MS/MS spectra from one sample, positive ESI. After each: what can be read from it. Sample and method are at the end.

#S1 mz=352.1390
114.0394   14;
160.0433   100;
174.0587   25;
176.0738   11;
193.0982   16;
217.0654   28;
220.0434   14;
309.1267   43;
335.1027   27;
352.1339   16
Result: No annotation. Observed at 2.9 min.

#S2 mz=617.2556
132.0451   2;
174.0599   21 (C7H12NO2S+);
263.1214   8;
309.1261   100;
310.1277   13;
311.1270   11;
331.1078   2;
353.1172   5;
614.3518   3;
615.3463   3
Result: Composition C30H41N4O6S2+; not identified further. Confidence 0.96. Observed at 2.9 min.
Chance of each structure for C15H20N2O3S [2M+H]+: 0.30 benzylpenilloic acid, CC1(C)SC(CNC(=O)Cc2ccccc2)NC1C(=O)O; 0.70 none of these

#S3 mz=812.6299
166.0632   3;
184.0728   100 (C5H15NO4P+);
185.0767   8;
800.8916   3;
809.5863   4;
810.5967   17
Result: Lipid PC 38:3 (C46H86NO8P, [M+H]+); chains and positions are not fixed. Confidence 0.96. Observed at 6.9 min.

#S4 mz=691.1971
160.0445   5 (C6H10NO2S+);
176.0729   5;
182.0249   11;
198.0538   26;
199.0575   3;
313.0996   4;
355.0617   5;
357.0886   100;
358.0926   20;
359.0860   6
Result: Composition C32H36N4NaO8S2+; not identified further. Class: Peptidomimetics. Confidence 0.99. Observed at 3.7 min.
Chance of each structure for C16H18N2O4S [2M+Na]+: 0.30 Penicillin G, CC1(C)SC2C(NC(=O)Cc3ccccc3)C(=O)N2C1C(=O)O; 0.70 none of these

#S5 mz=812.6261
146.9806   3;
184.0743   100 (C5H15NO4P+);
185.0514   2;
185.0783   13;
808.5778   3;
809.5768   9;
810.5991   9;
812.6199   31 (precursor)
Result: Lipid PC 38:3 (C46H86NO8P, [M+H]+); chains and positions are not fixed. Confidence 0.96. Observed at 8.6 min.

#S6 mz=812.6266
184.0734   100 (C5H15NO4P+);
185.0784   5;
809.5918   5;
810.5952   19
Result: Level 3: PC 38:3 | C46H86NO8P | [M+H]+. Observed at 7.5 min.

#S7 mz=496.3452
125.0004   2;
184.0738   100 (C5H15NO4P+);
185.0776   5;
313.2820   2;
496.3402   38 (precursor)
Result: Composition C24H51NO7P+; not identified further. Confidence 0.99. Observed at 5.9 min.

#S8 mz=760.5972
184.0734   100 (C5H15NO4P+);
185.0791   5;
758.5665   3
Result: Likely formula C42H82NO8P ([M+H]+, ion C42H83NO8P+). Class: Glycerophospholipids. Confidence 0.96. Observed at 6.7 min.

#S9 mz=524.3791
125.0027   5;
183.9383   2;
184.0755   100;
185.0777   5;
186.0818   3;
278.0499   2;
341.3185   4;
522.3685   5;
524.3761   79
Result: Composition C26H55NO7P+; not identified further. Confidence 1.00. Observed at 6.6 min.

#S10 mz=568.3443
81.0724   6;
104.1087   37 (C5H14NO+);
145.0443   5;
184.0722   57 (C5H15NO4P+);
363.7231   9;
524.6759   5;
550.3449   9;
551.3268   8;
566.4595   8;
568.3445   100 (precursor)
Result: [M+H]+ of LPC 22:6, C30H50NO7P (rule-based lipid annotation). Observed at 5.7 min.

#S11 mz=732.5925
184.0745   100;
185.0770   26;
218.9334   5;
337.1581   4;
369.3392   4 (C23H45O3+);
373.0204   4;
587.5620   4;
729.5955   5;
730.5449   9;
730.9597   4
Result: Level 3: PC O-33:1 | C41H82NO7P | [M+H]+. Observed at 8.1 min.

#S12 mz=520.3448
104.1084   13 (C5H14NO+);
184.0727   56 (C5H15NO4P+);
185.0759   6;
209.8721   7;
267.8146   9;
400.3141   6;
414.9113   6;
479.9415   7;
502.3325   9 (C26H49NO6P+ loss of H2O);
520.3401   100 (precursor)
Result: LPC 18:2, C26H50NO7P, [M+H]+; lysophosphatidylcholine by its class-specific fragments. Observed at 5.8 min.

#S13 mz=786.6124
184.0734   100 (C5H15NO4P+);
185.0783   4;
186.0754   2;
782.5636   3;
783.5753   3;
784.5829   12
Result: Composition C44H85NO8P+; not identified further. Confidence 1.00. Observed at 8.2 min.

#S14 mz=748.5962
125.0016   5 (C2H6O4P+);
184.0735   100 (C5H15NO4P+);
185.0793   8;
186.0832   3;
340.2989   5;
369.3366   3;
744.5936   4;
745.5845   12;
746.5928   19;
748.5914   10 (precursor)
Result: Likely formula C41H82NO8P ([M+H]+, ion C41H83NO8P+). Confidence 0.94. Observed at 7.9 min.

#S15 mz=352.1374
114.0362   7;
160.0439   100 (C6H10NO2S+);
161.0497   7;
174.0647   6;
176.0727   11 (C10H10NO2+);
193.0999   9;
217.0644   16 (C8H13N2O3S+);
220.0451   18 (C11H10NO2S+);
335.1078   21 (C16H19N2O4S+ loss of NH3);
336.1168   7
Result: Composition C16H22N3O4S+; not identified further. Confidence 1.00. Observed at 2.9 min.
Chance of each structure: 0.30 Penicillin G, CC1(C)SC2C(NC(=O)Cc3ccccc3)C(=O)N2C1C(=O)O as [M+NH4]+; 0.15 Epicillin, CC1(C)SC2C(NC(=O)C(N)C3=CCC=CC3)C(=O)N2C1C(=O)O as [M+H]+; 0.55 none of these

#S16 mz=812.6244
104.0553   5;
184.0734   100 (C5H15NO4P+);
255.1215   4 (C13H19O5+);
378.1895   4;
478.3150   4;
642.7367   6;
717.8966   7;
760.5150   5;
810.5861   26;
812.6161   21 (precursor)
Result: Lipid: PC 38:3 (C46H86NO8P, [M+H]+). Observed at 6.3 min.

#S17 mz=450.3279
201.1631   6 (C15H21+);
212.1325   4;
229.1635   5;
321.2581   7 (C24H33+);
339.2693   4 (C24H35O+);
414.2997   100 (C26H40NO3+ loss of 2 H2O);
415.3045   22;
416.2937   5;
432.3121   38 (C26H42NO4+ loss of H2O);
433.3126   8
Result: Glycoursodeoxycholic acid, CC(CCC(=O)NCC(=O)O)C1CCC2C3C(O)CC4CC(O)CCC4(C)C3CCC12C or a close isomer (C26H43NO5, [M+H]+). Confidence 0.95. Observed at 4.8 min.

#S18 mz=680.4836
327.0768   18 (C18H16O4P+);
383.1429   20 (C22H24O4P+);
439.2079   35 (C26H32O4P+);
495.2683   79 (C30H40O4P+);
496.2667   31 (C29H39NO4P+);
551.3298   61 (C34H48O4P+);
552.3291   24 (C33H47NO4P+);
607.3926   34 (C38H56O4P+ loss of C4H11N);
663.4498   100 (C42H64O4P+ loss of NH3);
664.4539   78 (C41H63NO4P+ loss of CH4)
Result: Composition C42H67NO4P+; not identified further. Confidence 0.94. Observed at 9.6 min.

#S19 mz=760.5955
184.0735   100 (C5H15NO4P+);
185.0777   8;
758.5903   5;
760.5855   42 (precursor)
Result: Likely formula C42H82NO8P ([M+H]+, ion C42H83NO8P+). Confidence 0.98. Observed at 7.9 min.

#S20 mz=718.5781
165.1165   7;
184.0752   100;
185.0755   13;
221.1176   5 (C13H17O3+);
247.0961   8;
282.0893   7;
520.2470   5;
520.2906   6;
575.4973   9;
718.5854   24 (precursor)
Result: [M+H]+ of PC O-32:1, C40H80NO7P (rule-based lipid annotation). Observed at 8.3 min.

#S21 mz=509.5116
97.0175   13;
253.2631   21 (C16H33N2+);
254.2478   100 (C16H32NO+);
255.2509   25;
271.2758   13 (C16H35N2O+);
281.2907   15;
282.2808   82 (C18H36NO+);
283.2834   28;
299.3081   60 (C18H39N2O+);
310.3088   33 (C20H40NO+)
Result: Likely formula C32H64N2O2 ([M+H]+, ion C32H65N2O2+). Class: Fatty Acyls. Confidence 0.92. Observed at 9.6 min.
Chance of each structure for C32H64N2O2 [M+H]+: 0.50 N-[2-(tetradecanoylamino)ethyl]hexadecanamide, CCCCCCCCCCCCCCCC(=O)NCCNC(=O)CCCCCCCCCCCCC; 0.50 none of these

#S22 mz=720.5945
184.0746   100;
185.0728   8;
186.0788   12;
193.1243   6 (C12H17O2+);
327.2809   6;
353.2272   5;
369.3643   6;
435.3091   6;
718.5731   19;
720.5909   24 (precursor)
Result: Lipid: PC O-32:0 (C40H82NO7P, [M+H]+). Observed at 8.2 min.

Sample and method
Organism: Homo sapiens
Mass spectrometer: maXis
Study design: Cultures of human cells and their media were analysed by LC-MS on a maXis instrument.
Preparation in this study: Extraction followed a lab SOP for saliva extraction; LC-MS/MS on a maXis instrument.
Run details: method: maXis; material: cell culture
Project: Human cell cultures
Keywords: cell cultures, media
